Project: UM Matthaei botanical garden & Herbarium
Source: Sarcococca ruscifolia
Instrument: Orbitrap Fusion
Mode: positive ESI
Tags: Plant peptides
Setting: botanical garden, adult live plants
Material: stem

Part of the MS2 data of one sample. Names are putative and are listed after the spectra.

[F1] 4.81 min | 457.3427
83.050 (100, C5H7O+), 100.076 (4, C5H10NO+), 109.101 (2), 121.101 (4), 165.091 (10, C10H13O2+), 177.163 (15, C13H21+), 204.102 (41, C12H14NO2+), 218.117 (11, C13H16NO2+), 229.195 (2), 267.211 (4), 284.236 (3), 295.206 (6, C21H27O+), 312.232 (23, C21H30NO+), 313.217 (3), 330.241 (7), 376.264 (7, C26H34NO+ (C2H11NO2 lost)), 394.273 (70, C26H36NO2+ (C2H9NO lost)), 397.312 (3), 411.170 (2), 412.284 (46, C26H38NO3+ (C2H7N lost)), 439.326 (5), 457.342 (66, C28H45N2O3+ precursor)
[F2] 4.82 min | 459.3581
55.055 (3, C4H7+), 83.050 (79, C5H7O+), 100.076 (7, C5H10NO+), 109.101 (2), 121.101 (2), 177.164 (4, C13H21+), 202.122 (2), 204.102 (11, C12H14NO2+), 218.117 (3, C13H16NO2+), 269.224 (3), 279.210 (4), 286.252 (2), 296.237 (11, C21H30N+), 297.221 (2), 314.247 (26, C21H32NO+), 332.258 (8, C21H34NO2+), 378.278 (30, C26H36NO+ (C2H11NO2 lost)), 396.289 (28, C26H38NO2+ (C2H9NO lost)), 414.299 (30, C26H40NO3+ (C2H7N lost)), 441.285 (1), 441.347 (27, C28H45N2O2+ (H2O lost)), 459.357 (100, C28H47N2O3+ precursor)
[F3] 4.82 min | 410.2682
55.055 (4, C4H7+), 83.050 (100, C5H7O+), 100.076 (3), 119.086 (4), 121.101 (2), 133.101 (2), 136.075 (2), 175.148 (2), 186.091 (2), 204.101 (5, C12H14NO2+), 218.118 (2), 227.180 (2), 263.179 (2), 265.194 (3), 275.179 (2), 282.219 (2), 293.189 (5, C21H25O+), 310.216 (16, C21H28NO+), 311.200 (3), 328.226 (9, C21H30NO2+ (C5H6O lost)), 392.257 (11, C26H34NO2+ (H2O lost)), 410.271 (3, C26H36NO3+ precursor)
[F4] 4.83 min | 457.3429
83.050 (100, C5H7O+), 100.076 (3), 121.101 (3), 135.117 (2), 165.091 (8, C10H13O2+), 177.163 (15, C13H21+), 204.102 (41, C12H14NO2+), 218.117 (9, C13H16NO2+), 229.195 (2), 267.210 (3), 284.236 (3), 295.206 (2), 310.215 (2), 312.231 (26, C21H30NO+), 313.215 (2), 330.242 (7, C21H32NO2+), 338.211 (2), 376.262 (6, C26H34NO+ (C2H11NO2 lost)), 394.273 (72, C26H36NO2+ (C2H9NO lost)), 412.284 (39, C26H38NO3+ (C2H7N lost)), 439.329 (2), 457.342 (55, C28H45N2O3+ precursor)
[F5] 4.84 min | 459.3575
67.959 (2), 83.050 (70, C5H7O+), 100.076 (4, C5H10NO+), 113.137 (2), 191.805 (2), 204.102 (10, C12H14NO2+), 218.117 (2), 296.236 (5, C21H30N+), 314.247 (22, C21H32NO+), 332.258 (6, C21H34NO2+), 346.694 (2), 378.278 (16, C26H36NO+ (C2H11NO2 lost)), 396.289 (25, C26H38NO2+ (C2H9NO lost)), 414.299 (16), 418.342 (4), 441.347 (23, C28H45N2O2+ (H2O lost)), 459.357 (100, C28H47N2O3+ precursor)
[F6] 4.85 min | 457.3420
83.050 (100, C5H7O+), 100.076 (4, C5H10NO+), 109.101 (2), 121.101 (4), 135.117 (2), 165.091 (6, C10H13O2+), 177.163 (21, C13H21+), 204.102 (55, C12H14NO2+), 218.117 (13, C13H16NO2+), 229.195 (3), 267.211 (4), 286.180 (2), 295.205 (4), 312.232 (19, C21H30NO+), 313.216 (2), 330.242 (4), 376.263 (10, C26H34NO+ (C2H11NO2 lost)), 394.273 (92, C26H36NO2+ (C2H9NO lost)), 396.288 (2), 412.284 (47, C26H38NO3+ (C2H7N lost)), 439.333 (3), 457.342 (49, C28H45N2O3+ precursor)
[F7] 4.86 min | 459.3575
55.055 (6, C4H7+), 83.050 (61, C5H7O+), 84.053 (6), 100.076 (31, C5H10NO+), 151.075 (4, C9H11O2+), 165.091 (13, C10H13O2+), 177.164 (4, C13H21+), 204.102 (9, C12H14NO2+), 205.105 (5), 279.210 (11), 296.237 (5, C21H30N+), 297.221 (6, C21H29O+), 314.247 (17, C21H32NO+), 316.300 (4, C22H38N+), 332.258 (4, C21H34NO2+), 360.290 (9, C23H38NO2+ (C5H9NO lost)), 378.278 (22, C26H36NO+ (C2H11NO2 lost)), 396.287 (38), 414.298 (24), 418.342 (30), 441.347 (15, C28H45N2O2+ (H2O lost)), 459.358 (100, C28H47N2O3+ precursor)
[F8] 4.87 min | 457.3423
55.055 (13, C4H7+), 83.050 (100, C5H7O+), 100.076 (1), 107.086 (1), 109.101 (2), 121.101 (5, C9H13+), 135.117 (2), 162.055 (2), 176.106 (2), 177.163 (19, C13H21+), 186.091 (2), 204.102 (52, C12H14NO2+), 218.117 (11, C13H16NO2+), 229.195 (4), 267.210 (4), 272.164 (1), 295.204 (2), 312.232 (11, C21H30NO+), 376.262 (9, C26H34NO+ (C2H11NO2 lost)), 394.273 (60, C26H36NO2+ (C2H9NO lost)), 412.284 (26, C26H38NO3+ (C2H7N lost)), 457.342 (14, C28H45N2O3+ precursor)
[F9] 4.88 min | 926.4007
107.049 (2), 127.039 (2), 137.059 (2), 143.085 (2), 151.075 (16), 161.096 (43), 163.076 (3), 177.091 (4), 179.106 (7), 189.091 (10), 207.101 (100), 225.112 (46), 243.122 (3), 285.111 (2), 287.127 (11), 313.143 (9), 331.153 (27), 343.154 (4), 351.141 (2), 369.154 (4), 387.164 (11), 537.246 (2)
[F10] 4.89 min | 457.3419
55.055 (11, C4H7+), 83.050 (100, C5H7O+), 88.102 (2), 107.085 (2), 121.101 (5, C9H13+), 161.102 (3), 165.091 (9, C10H13O2+), 176.107 (3), 177.163 (18, C13H21+), 204.102 (60, C12H14NO2+), 218.118 (14, C13H16NO2+), 229.194 (3), 267.208 (4), 312.231 (14, C21H30NO+), 352.436 (3), 376.263 (9, C26H34NO+ (C2H11NO2 lost)), 394.273 (63, C26H36NO2+ (C2H9NO lost)), 412.283 (32), 457.341 (23, C28H45N2O3+ precursor)
[F11] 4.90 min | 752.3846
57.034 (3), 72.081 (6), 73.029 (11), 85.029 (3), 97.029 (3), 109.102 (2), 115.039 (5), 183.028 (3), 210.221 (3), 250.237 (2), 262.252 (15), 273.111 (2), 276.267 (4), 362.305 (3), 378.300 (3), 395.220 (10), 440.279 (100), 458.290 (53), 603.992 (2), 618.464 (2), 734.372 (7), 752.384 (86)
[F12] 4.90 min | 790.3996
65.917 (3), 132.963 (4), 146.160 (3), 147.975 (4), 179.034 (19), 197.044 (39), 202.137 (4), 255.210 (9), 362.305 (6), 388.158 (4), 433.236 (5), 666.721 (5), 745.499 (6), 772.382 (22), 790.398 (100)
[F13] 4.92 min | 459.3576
55.055 (3, C4H7+), 72.081 (3, C4H10N+), 83.050 (38, C5H7O+), 100.076 (41, C5H10NO+), 121.101 (2, C9H13+), 165.091 (22, C10H13O2+), 204.102 (2, C12H14NO2+), 267.212 (3), 279.210 (14), 296.237 (12, C21H30N+), 297.221 (6, C21H29O+), 312.233 (2, C21H30NO+), 314.247 (21, C21H32NO+), 332.258 (5, C21H34NO2+), 360.289 (5, C23H38NO2+ (C5H9NO lost)), 378.278 (18, C26H36NO+ (C2H11NO2 lost)), 396.289 (42, C26H38NO2+ (C2H9NO lost)), 398.305 (3, C26H40NO2+ (C2H7NO lost)), 414.299 (26, C26H40NO3+ (C2H7N lost)), 418.350 (9), 441.345 (7), 459.358 (100, C28H47N2O3+ precursor)
[F14] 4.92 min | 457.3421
55.055 (3), 83.050 (100, C5H7O+), 100.076 (2), 121.101 (3), 135.117 (1), 165.091 (5, C10H13O2+), 177.163 (11, C13H21+), 204.102 (28, C12H14NO2+), 218.117 (6, C13H16NO2+), 229.195 (2), 267.210 (3), 284.237 (2), 295.205 (1), 312.231 (17, C21H30NO+), 330.242 (4), 376.263 (3), 394.273 (32, C26H36NO2+ (C2H9NO lost)), 412.284 (16, C26H38NO3+ (C2H7N lost)), 457.342 (16, C28H45N2O3+ precursor)
[F15] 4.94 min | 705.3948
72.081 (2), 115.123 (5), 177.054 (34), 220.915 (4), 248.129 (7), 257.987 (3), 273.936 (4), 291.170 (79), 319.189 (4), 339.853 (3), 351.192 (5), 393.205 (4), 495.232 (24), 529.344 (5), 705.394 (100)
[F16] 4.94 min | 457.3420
55.055 (3), 83.050 (100, C5H7O+), 109.101 (1), 121.101 (3), 135.117 (1), 151.075 (1), 165.090 (2), 176.107 (1), 177.163 (12, C13H21+), 204.102 (27, C12H14NO2+), 218.117 (6, C13H16NO2+), 229.195 (2), 267.211 (3), 284.237 (3), 295.205 (1), 312.232 (18, C21H30NO+), 330.242 (4, C21H32NO2+), 376.263 (3), 394.273 (33, C26H36NO2+ (C2H9NO lost)), 412.284 (15, C26H38NO3+ (C2H7N lost)), 457.342 (12, C28H45N2O3+ precursor)
[F17] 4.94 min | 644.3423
179.034 (24, C9H7O4+), 197.044 (100, C9H9O5+), 255.210 (19, C19H27+), 286.253 (5, C20H32N+), 433.235 (4), 451.247 (2), 603.398 (3), 626.331 (10, C35H48NO9+ (H2O lost)), 644.341 (89, C35H50NO10+ precursor)
[F18] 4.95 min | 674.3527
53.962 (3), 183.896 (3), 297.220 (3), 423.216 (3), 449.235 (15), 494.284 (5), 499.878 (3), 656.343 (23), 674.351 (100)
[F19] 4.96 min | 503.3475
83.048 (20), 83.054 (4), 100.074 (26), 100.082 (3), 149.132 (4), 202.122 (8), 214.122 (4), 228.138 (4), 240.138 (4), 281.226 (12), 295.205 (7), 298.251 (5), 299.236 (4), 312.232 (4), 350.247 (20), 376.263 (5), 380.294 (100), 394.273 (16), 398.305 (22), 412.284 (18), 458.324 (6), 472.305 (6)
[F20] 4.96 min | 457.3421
55.055 (4), 58.066 (8, C3H8N+), 72.081 (8, C4H10N+), 83.050 (100, C5H7O+), 100.076 (6, C5H10NO+), 137.096 (7, C9H13O+), 149.096 (6, C10H13O+), 151.075 (16, C9H11O2+), 153.091 (3), 165.091 (24, C10H13O2+), 177.163 (10, C13H21+), 191.106 (7, C12H15O2+), 204.101 (24, C12H14NO2+), 205.122 (12, C13H17O2+), 218.117 (7, C13H16NO2+), 312.231 (19, C21H30NO+), 330.245 (5), 376.262 (7, C26H34NO+ (C2H11NO2 lost)), 394.273 (44, C26H36NO2+ (C2H9NO lost)), 412.284 (20, C26H38NO3+ (C2H7N lost)), 439.280 (3), 457.347 (22, C28H45N2O3+ precursor)
[F21] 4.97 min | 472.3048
55.055 (8, C4H7+), 83.050 (68, C5H7O+), 100.076 (25, C5H10NO+), 109.102 (3), 119.085 (9, C9H11+), 121.101 (5, C9H13+), 133.102 (4), 155.085 (5, C12H11+), 157.102 (3), 171.116 (5, C13H15+), 175.147 (6, C13H19+), 187.148 (6, C14H19+), 202.122 (18, C13H16NO+), 277.195 (44, C21H25+), 294.221 (27, C21H28N+), 295.205 (26, C21H27O+), 306.184 (8), 312.231 (6, C21H30NO+), 376.263 (100, C26H34NO+ (C2H8O4 lost)), 394.273 (13, C26H36NO2+ (C2H6O3 lost)), 412.284 (22, C26H38NO3+ (C2H4O2 lost)), 454.298 (4)
[F22] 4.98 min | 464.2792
91.055 (2), 106.066 (4, C7H8N+), 133.101 (3), 134.060 (13, C8H8NO+), 135.081 (2), 135.117 (3), 152.070 (2), 159.117 (3), 171.116 (7, C13H15+), 173.132 (8, C13H17+), 187.147 (2), 250.832 (2), 277.195 (7, C21H25+), 295.206 (10, C21H27O+), 312.231 (2), 313.216 (3), 330.242 (3), 400.264 (3), 418.273 (100, C28H36NO2+ (CH2O2 lost)), 428.260 (4), 446.267 (26), 446.327 (3)
[F23] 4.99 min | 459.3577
72.081 (7, C4H10N+), 83.050 (32, C5H7O+), 98.060 (2, C5H8NO+), 100.076 (11, C5H10NO+), 109.101 (3, C8H13+), 123.117 (2, C9H15+), 165.091 (36, C10H13O2+), 204.102 (3, C12H14NO2+), 235.144 (2, C13H19N2O2+), 269.226 (2, C20H29+), 279.211 (4), 297.220 (4, C21H29O+), 312.230 (2), 314.247 (10, C21H32NO+), 332.259 (4, C21H34NO2+), 360.289 (18, C23H38NO2+ (C5H9NO lost)), 378.276 (4), 396.289 (23, C26H38NO2+ (C2H9NO lost)), 398.303 (2), 414.299 (16, C26H40NO3+ (C2H7N lost)), 441.346 (6, C28H45N2O2+ (H2O lost)), 459.358 (100, C28H47N2O3+ precursor)
[F24] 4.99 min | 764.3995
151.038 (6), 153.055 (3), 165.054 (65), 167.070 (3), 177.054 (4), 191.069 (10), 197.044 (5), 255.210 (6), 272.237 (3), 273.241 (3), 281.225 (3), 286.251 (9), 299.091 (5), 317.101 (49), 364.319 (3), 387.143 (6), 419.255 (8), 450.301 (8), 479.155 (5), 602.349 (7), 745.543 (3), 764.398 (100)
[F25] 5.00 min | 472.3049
55.055 (9, C4H7+), 83.050 (66, C5H7O+), 100.076 (28, C5H10NO+), 119.086 (7, C9H11+), 121.101 (5, C9H13+), 133.101 (4, C10H13+), 135.116 (4), 155.085 (4), 157.101 (4, C12H13+), 165.090 (5, C10H13O2+), 175.148 (7, C13H19+), 187.148 (7, C14H19+), 202.122 (17, C13H16NO+), 277.194 (44, C21H25+), 294.221 (30, C21H28N+), 295.205 (25, C21H27O+), 306.184 (9), 312.231 (7, C21H30NO+), 376.263 (100, C26H34NO+ (C2H8O4 lost)), 394.273 (11, C26H36NO2+ (C2H6O3 lost)), 412.284 (20, C26H38NO3+ (C2H4O2 lost)), 454.297 (6)

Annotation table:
F1 (457.3427): C28H45N2O3+; most likely C28H44N2O3 as [M+H]+. No structure assigned. Class: Steroids and steroid derivatives.
Possible structures for C28H44N2O3 [M+H]+ (probability): 0.17 CC(C)=CC(=O)NC1=CCC2(C)C(CC(O)C3C2CCC2(C)C3CCC2C(C)N(C)C)C1=O; 0.83 something else
F2 (459.3581): C28H47N2O3+; most likely C28H46N2O3 as [M+H]+. No structure assigned. Class: Steroids and steroid derivatives.
Possible structures for C28H46N2O3 [M+H]+ (probability): 0.11 CC=C(C)C(=O)NC1C(O)CC2(C)C3CCC4(C)C(=CCC4C(C)N(C)C)C3CCC2C1O; 0.10 CC(C)=CC(=O)NC1C(O)CC2(C)C(CCC3C4CC=C(C(C)N(C)C)C4(C)CCC32)C1O; 0.79 something else
F3 (410.2682): Ion formula C26H36NO3+; adduct and structure open.
F4 (457.3429): C28H45N2O3+; most likely C28H44N2O3 as [M+H]+. No structure assigned. Class: Steroids and steroid derivatives.
Possible structures for C28H44N2O3 [M+H]+ (probability): 0.17 CC(C)=CC(=O)NC1=CCC2(C)C(CC(O)C3C2CCC2(C)C3CCC2C(C)N(C)C)C1=O; 0.83 something else
F5 (459.3575): C28H47N2O3+; most likely C28H46N2O3 as [M+H]+. No structure assigned.
Possible structures for C28H46N2O3 [M+H]+ (probability): 0.11 CC=C(C)C(=O)NC1C(O)CC2(C)C3CCC4(C)C(=CCC4C(C)N(C)C)C3CCC2C1O; 0.10 CC(C)=CC(=O)NC1C(O)CC2(C)C(CCC3C4CC=C(C(C)N(C)C)C4(C)CCC32)C1O; 0.79 something else
F6 (457.3420): C28H45N2O3+; most likely C28H44N2O3 as [M+H]+. No structure assigned. Class: Steroids and steroid derivatives.
Possible structures for C28H44N2O3 [M+H]+ (probability): 0.17 CC(C)=CC(=O)NC1=CCC2(C)C(CC(O)C3C2CCC2(C)C3CCC2C(C)N(C)C)C1=O; 0.83 something else
F7 (459.3575): C28H47N2O3+; most likely C28H46N2O3 as [M+H]+. No structure assigned. Class: Steroids and steroid derivatives.
Possible structures for C28H46N2O3 [M+H]+ (probability): 0.11 CC=C(C)C(=O)NC1C(O)CC2(C)C3CCC4(C)C(=CCC4C(C)N(C)C)C3CCC2C1O; 0.10 CC(C)=CC(=O)NC1C(O)CC2(C)C(CCC3C4CC=C(C(C)N(C)C)C4(C)CCC32)C1O; 0.79 something else
F8 (457.3423): C28H45N2O3+; most likely C28H44N2O3 as [M+H]+. No structure assigned. Class: Steroids and steroid derivatives.
Possible structures for C28H44N2O3 [M+H]+ (probability): 0.17 CC(C)=CC(=O)NC1=CCC2(C)C(CC(O)C3C2CCC2(C)C3CCC2C(C)N(C)C)C1=O; 0.83 something else
F9 (926.4007): No confident match or formula.
F10 (457.3419): C28H45N2O3+; most likely C28H44N2O3 as [M+H]+. No structure assigned.
Possible structures for C28H44N2O3 [M+H]+ (probability): 0.17 CC(C)=CC(=O)NC1=CCC2(C)C(CC(O)C3C2CCC2(C)C3CCC2C(C)N(C)C)C1=O; 0.83 something else
F11 (752.3846): Not annotated.
F12 (790.3996): No confident match or formula.
F13 (459.3576): C28H47N2O3+; most likely C28H46N2O3 as [M+H]+. No structure assigned. Class: Steroids and steroid derivatives.
F14 (457.3421): C28H45N2O3+; most likely C28H44N2O3 as [M+H]+. No structure assigned. Class: Steroids and steroid derivatives.
Possible structures for C28H44N2O3 [M+H]+ (probability): 0.17 CC(C)=CC(=O)NC1=CCC2(C)C(CC(O)C3C2CCC2(C)C3CCC2C(C)N(C)C)C1=O; 0.83 something else
F15 (705.3948): Unassigned.
F16 (457.3420): C28H45N2O3+; most likely C28H44N2O3 as [M+H]+. No structure assigned. Class: Steroids and steroid derivatives.
Possible structures for C28H44N2O3 [M+H]+ (probability): 0.17 CC(C)=CC(=O)NC1=CCC2(C)C(CC(O)C3C2CCC2(C)C3CCC2C(C)N(C)C)C1=O; 0.83 something else
F17 (644.3423): Ion formula probably C35H50NO10+.
F18 (674.3527): Unknown.
F19 (503.3475): Unassigned.
F20 (457.3421): C28H45N2O3+; most likely C28H44N2O3 as [M+H]+. No structure assigned. Class: Steroids and steroid derivatives.
Possible structures for C28H44N2O3 [M+H]+ (probability): 0.16 CC(C)=CC(=O)NC1=CCC2(C)C(CC(O)C3C2CCC2(C)C3CCC2C(C)N(C)C)C1=O; 0.84 something else
F21 (472.3048): Ion formula C28H42NO5+; adduct and structure open.
F22 (464.2792): Ion formula C29H38NO4+; adduct and structure open.
F23 (459.3577): C28H47N2O3+; most likely C28H46N2O3 as [M+H]+. No structure assigned. Class: Steroids and steroid derivatives.
F24 (764.3995): Unassigned.
F25 (472.3049): Ion formula C28H42NO5+; adduct and structure open.
